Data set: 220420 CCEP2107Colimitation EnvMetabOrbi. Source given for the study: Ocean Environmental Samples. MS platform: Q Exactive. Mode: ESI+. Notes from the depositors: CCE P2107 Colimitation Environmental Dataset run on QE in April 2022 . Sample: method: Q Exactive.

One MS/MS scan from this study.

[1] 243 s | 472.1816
103.039 205 C4H7O3+
113.060 74 C6H9O2+
185.081 999 C9H13O4+
299.128 93 C18H19O4+ loss of C3H11NO7
313.108 97 C18H17O5+ loss of C3H13NO6
327.122 102 C19H19O5+ loss of C2H11NO6
331.118 105 C18H19O6+ loss of C3H11NO5
345.134 123 C19H21O6+ loss of C2H9NO5
355.117 75 C20H19O6+ loss of CH11NO5
359.113 81 C19H19O7+ loss of C2H11NO4
373.128 176 C20H21O7+ loss of CH9NO4
373.167 89
377.121 98
391.138 237 C20H23O8+ loss of CH7NO3
395.135 75 C19H23O9+ loss of C2H7NO2
401.116 128
401.170 90
409.152 128
419.129 289
419.176 96
437.143 287
455.155 109 C21H27O11+ loss of NH3
Call: Likely formula C21H26O11 ([M+NH4]+, ion C21H30NO11+). Estimated probability 0.96.
